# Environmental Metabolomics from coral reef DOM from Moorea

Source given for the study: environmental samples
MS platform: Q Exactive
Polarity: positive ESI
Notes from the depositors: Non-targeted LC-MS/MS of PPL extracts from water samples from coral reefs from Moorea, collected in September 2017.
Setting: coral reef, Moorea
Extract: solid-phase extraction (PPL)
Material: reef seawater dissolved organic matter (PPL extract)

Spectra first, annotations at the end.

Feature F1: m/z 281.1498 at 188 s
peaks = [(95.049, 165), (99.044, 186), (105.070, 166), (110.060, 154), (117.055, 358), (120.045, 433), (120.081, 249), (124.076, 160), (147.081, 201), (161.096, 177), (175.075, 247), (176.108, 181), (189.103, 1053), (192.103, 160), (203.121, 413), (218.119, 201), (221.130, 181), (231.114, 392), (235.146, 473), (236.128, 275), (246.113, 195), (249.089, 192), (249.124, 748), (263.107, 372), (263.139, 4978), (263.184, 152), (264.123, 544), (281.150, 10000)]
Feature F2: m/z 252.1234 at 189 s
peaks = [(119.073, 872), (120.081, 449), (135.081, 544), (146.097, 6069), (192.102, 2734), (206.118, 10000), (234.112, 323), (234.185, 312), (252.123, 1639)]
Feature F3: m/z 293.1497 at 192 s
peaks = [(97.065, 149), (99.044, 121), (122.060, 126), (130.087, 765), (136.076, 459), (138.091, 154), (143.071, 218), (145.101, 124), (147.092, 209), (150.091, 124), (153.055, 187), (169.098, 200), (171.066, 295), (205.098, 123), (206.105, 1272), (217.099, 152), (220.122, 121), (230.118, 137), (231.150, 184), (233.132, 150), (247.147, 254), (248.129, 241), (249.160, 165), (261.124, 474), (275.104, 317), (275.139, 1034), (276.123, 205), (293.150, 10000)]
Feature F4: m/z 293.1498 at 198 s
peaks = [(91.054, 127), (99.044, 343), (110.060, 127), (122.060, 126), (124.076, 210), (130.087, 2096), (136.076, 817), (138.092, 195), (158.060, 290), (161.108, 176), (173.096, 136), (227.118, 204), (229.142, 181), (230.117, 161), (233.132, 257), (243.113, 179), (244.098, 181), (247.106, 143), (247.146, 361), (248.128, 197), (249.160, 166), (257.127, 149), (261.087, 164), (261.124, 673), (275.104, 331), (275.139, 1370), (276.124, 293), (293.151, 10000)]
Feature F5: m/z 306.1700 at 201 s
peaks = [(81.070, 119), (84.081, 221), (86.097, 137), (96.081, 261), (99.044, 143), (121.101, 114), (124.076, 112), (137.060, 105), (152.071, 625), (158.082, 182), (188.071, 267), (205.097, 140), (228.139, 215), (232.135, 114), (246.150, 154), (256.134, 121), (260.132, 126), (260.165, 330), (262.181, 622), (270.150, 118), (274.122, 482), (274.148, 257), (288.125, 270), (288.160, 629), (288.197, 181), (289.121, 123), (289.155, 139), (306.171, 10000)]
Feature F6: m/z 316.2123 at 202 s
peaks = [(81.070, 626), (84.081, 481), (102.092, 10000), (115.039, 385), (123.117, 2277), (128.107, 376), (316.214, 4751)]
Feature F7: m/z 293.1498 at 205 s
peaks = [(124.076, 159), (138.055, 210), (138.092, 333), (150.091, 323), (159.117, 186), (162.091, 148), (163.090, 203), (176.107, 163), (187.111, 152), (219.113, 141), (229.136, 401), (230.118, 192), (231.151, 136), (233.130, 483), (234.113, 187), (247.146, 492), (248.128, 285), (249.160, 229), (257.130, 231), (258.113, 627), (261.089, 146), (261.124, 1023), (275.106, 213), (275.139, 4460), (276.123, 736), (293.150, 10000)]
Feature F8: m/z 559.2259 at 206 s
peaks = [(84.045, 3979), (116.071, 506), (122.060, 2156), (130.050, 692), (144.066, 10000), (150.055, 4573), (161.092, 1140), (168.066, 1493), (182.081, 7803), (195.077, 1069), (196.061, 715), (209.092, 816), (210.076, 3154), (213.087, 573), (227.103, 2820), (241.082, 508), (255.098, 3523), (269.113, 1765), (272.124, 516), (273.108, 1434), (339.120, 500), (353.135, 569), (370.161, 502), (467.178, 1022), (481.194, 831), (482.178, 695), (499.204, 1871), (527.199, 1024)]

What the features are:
F1 (281.1498): The ion is C14H21N2O4+.
Peaks: m/z 117.055 C5H9O3+ (C9H12N2O lost); m/z 120.045 C7H6NO+ (C7H15NO3 lost); m/z 120.081 C8H10N+ (C6H11NO4 lost); m/z 147.081 C10H11O+ (C4H10N2O3 lost); m/z 175.075 C11H11O2+ (C3H10N2O2 lost); m/z 189.103 C11H13N2O+ (C3H8O3 lost); m/z 218.119 C13H16NO2+ (CH5NO2 lost); m/z 231.114 C13H15N2O2+ (CH6O2 lost); m/z 236.128 C13H18NO3+ (CH3NO lost); m/z 249.124 C13H17N2O3+ (CH4O lost); m/z 263.139 C14H19N2O3+ (H2O lost); m/z 264.123 C14H18NO4+ (NH3 lost); m/z 281.150 C14H21N2O4+ precursor
F2 (252.1234): Ion C13H18NO4+, likely [M+H]+ of C13H17NO4; structure open. Class: Carboxylic acids and derivatives. (p = 1.00).
Structure candidates for C13H17NO4 [M+H]+, most likely first: COC(=O)C(C)NC(Cc1ccccc1)C(=O)O (in silico) (10%); 1-methyl hydrogen 3-phenyl-2(s),2'(s)-iminodipropionate, COC(=O)C(Cc1ccccc1)NC(C)C(=O)O (8%); CC(CC(=O)O)NC(Cc1ccccc1)C(=O)O (in silico) (4%); not listed (78%)
Peaks: m/z 120.081 C8H10N+ (C5H8O4 lost); m/z 135.081 C9H11O+ (C4H7NO3 lost); m/z 146.097 C10H12N+ (C3H6O4 lost); m/z 192.102 C11H14NO2+ (C2H4O2 lost); m/z 206.118 C12H16NO2+ (CH2O2 lost); m/z 252.123 C13H18NO4+ precursor
F3 (293.1497): Ion C15H21N2O4+, likely [M+H]+ of C15H20N2O4; structure open.
Peaks: m/z 97.065 C6H9O+ (C9H12N2O3 lost); m/z 99.044 C5H7O2+ (C10H14N2O2 lost); m/z 122.060 C7H8NO+ (C8H13NO3 lost); m/z 130.087 C6H12NO2+ (C9H9NO2 lost); m/z 136.076 C8H10NO+ (C7H11NO3 lost); m/z 138.091 C8H12NO+ (C7H9NO3 lost); m/z 143.071 C7H11O3+ (C8H10N2O lost); m/z 145.101 C11H13+ (C4H8N2O4 lost); m/z 147.092 C9H11N2+ (C6H10O4 lost); m/z 150.091 C9H12NO+ (C6H9NO3 lost); m/z 153.055 C8H9O3+ (C7H12N2O lost); m/z 169.098 C8H13N2O2+ (C7H8O2 lost); m/z 171.066 C8H11O4+ (C7H10N2 lost); m/z 205.098 C11H13N2O2+ (C4H8O2 lost); m/z 206.105 C11H14N2O2+•; m/z 230.118 C14H16NO2+ (CH5NO2 lost); m/z 231.150 C14H19N2O+ (CH2O3 lost); m/z 248.129 C14H18NO3+ (CH3NO lost); m/z 249.160 C14H21N2O2+ (CO2 lost); m/z 261.124 C14H17N2O3+ (CH4O lost); m/z 275.139 C15H19N2O3+ (H2O lost); m/z 276.123 C15H18NO4+ (NH3 lost); m/z 293.150 C15H21N2O4+ precursor
F4 (293.1498): The ion is C15H21N2O4+.
Peaks: m/z 91.054 C7H7+; m/z 99.044 C5H7O2+ (C10H14N2O2 lost); m/z 110.060 C6H8NO+ (C9H13NO3 lost); m/z 122.060 C7H8NO+ (C8H13NO3 lost); m/z 124.076 C7H10NO+ (C8H11NO3 lost); m/z 130.087 C6H12NO2+ (C9H9NO2 lost); m/z 136.076 C8H10NO+ (C7H11NO3 lost); m/z 138.092 C8H12NO+ (C7H9NO3 lost); m/z 158.060 C10H8NO+ (C5H13NO3 lost); m/z 161.108 C10H13N2+ (C5H8O4 lost); m/z 173.096 C12H13O+ (C3H8N2O3 lost); m/z 227.118 C14H15N2O+ (CH6O3 lost); m/z 230.117 C14H16NO2+ (CH5NO2 lost); m/z 243.113 C14H15N2O2+ (CH6O2 lost); m/z 244.098 C14H14NO3+ (CH7NO lost); m/z 248.128 C14H18NO3+ (CH3NO lost); m/z 249.160 C14H21N2O2+ (CO2 lost); m/z 261.124 C14H17N2O3+ (CH4O lost); m/z 275.139 C15H19N2O3+ (H2O lost); m/z 276.124 C15H18NO4+ (NH3 lost); m/z 293.151 C15H21N2O4+ precursor
F5 (306.1700): The ion is C17H24NO4+.
Peaks: m/z 81.070 C6H9+; m/z 84.081 C5H10N+; m/z 86.097 C5H12N+; m/z 96.081 C6H10N+; m/z 99.044 C5H7O2+; m/z 121.101 C9H13+ (C8H11NO4 lost); m/z 124.076 C7H10NO+ (C10H14O3 lost); m/z 137.060 C8H9O2+ (C9H15NO2 lost); m/z 152.071 C8H10NO2+ (C9H14O2 lost); m/z 158.082 C7H12NO3+ (C10H12O lost); m/z 188.071 C11H10NO2+ (C6H14O2 lost); m/z 228.139 C15H18NO+ (C2H6O3 lost); m/z 246.150 C15H20NO2+ (C2H4O2 lost); m/z 256.134 C16H18NO2+ (CH6O2 lost); m/z 260.165 C16H22NO2+ (CH2O2 lost); m/z 262.181 C16H24NO2+ (CO2 lost); m/z 270.150 C17H20NO2+ (2 H2O lost); m/z 288.160 C17H22NO3+ (H2O lost); m/z 306.171 C17H24NO4+ precursor
F6 (316.2123): Ion C16H30NO5+, likely [M+H]+ of C16H29NO5; structure open. Class: Fatty Acyls.
Structure candidates for C16H29NO5 [M+H]+, most likely first: COC(=O)CCC(=O)OCCN1C(C)(C)CC(O)CC1(C)C (11%); CC1(C)CC(OC(=O)CCCC(=O)O)CC(C)(C)N1CCO (in silico) (3%); COC(=O)CCC(=O)OC1CC(C)(C)N(CCO)C(C)(C)C1 (in silico) (3%); not listed (83%)
Peaks: m/z 81.070 C6H9+; m/z 84.081 C5H10N+; m/z 102.092 C5H12NO+; m/z 123.117 C9H15+ (C7H15NO5 lost); m/z 316.214 C16H30NO5+ precursor
F7 (293.1498): The ion is C15H21N2O4+.
Peaks: m/z 138.055 C7H8NO2+ (C8H13NO2 lost); m/z 138.092 C8H12NO+ (C7H9NO3 lost); m/z 150.091 C9H12NO+ (C6H9NO3 lost); m/z 159.117 C12H15+ (C3H6N2O4 lost); m/z 230.118 C14H16NO2+ (CH5NO2 lost); m/z 234.113 C13H16NO3+ (C2H5NO lost); m/z 247.146 C14H19N2O2+ (CH2O2 lost); m/z 248.128 C14H18NO3+ (CH3NO lost); m/z 249.160 C14H21N2O2+ (CO2 lost); m/z 258.113 C15H16NO3+ (H2O + NH3 lost); m/z 261.124 C14H17N2O3+ (CH4O lost); m/z 275.139 C15H19N2O3+ (H2O lost); m/z 276.123 C15H18NO4+ (NH3 lost); m/z 293.150 C15H21N2O4+ precursor
F8 (559.2259): Ion C23H35N4O12+, likely [M+H]+ of C23H34N4O12; structure open.
Peaks: m/z 84.045 C4H6NO+; m/z 116.071 C5H10NO2+; m/z 122.060 C7H8NO+; m/z 130.050 C5H8NO3+; m/z 144.066 C6H10NO3+; m/z 150.055 C8H8NO2+; m/z 161.092 C6H13N2O3+; m/z 168.066 C8H10NO3+; m/z 182.081 C9H12NO3+; m/z 195.077 C9H11N2O3+; m/z 196.061 C9H10NO4+; m/z 209.092 C10H13N2O3+; m/z 210.076 C10H12NO4+; m/z 213.087 C9H13N2O4+; m/z 227.103 C10H15N2O4+; m/z 241.082 C10H13N2O5+; m/z 255.098 C11H15N2O5+; m/z 269.113 C12H17N2O5+; m/z 272.124 C11H18N3O5+; m/z 273.108 C11H17N2O6+; m/z 339.120 C15H19N2O7+; m/z 353.135 C16H21N2O7+; m/z 370.161 C16H24N3O7+ (C7H11NO5 lost); m/z 467.178 C20H27N4O9+ (C3H8O3 lost); m/z 481.194 C21H29N4O9+ (C2H6O3 lost); m/z 482.178 C21H28N3O10+ (C2H7NO2 lost); m/z 499.204 C21H31N4O10+ (C2H4O2 lost); m/z 527.199 C22H31N4O11+ (CH4O lost)
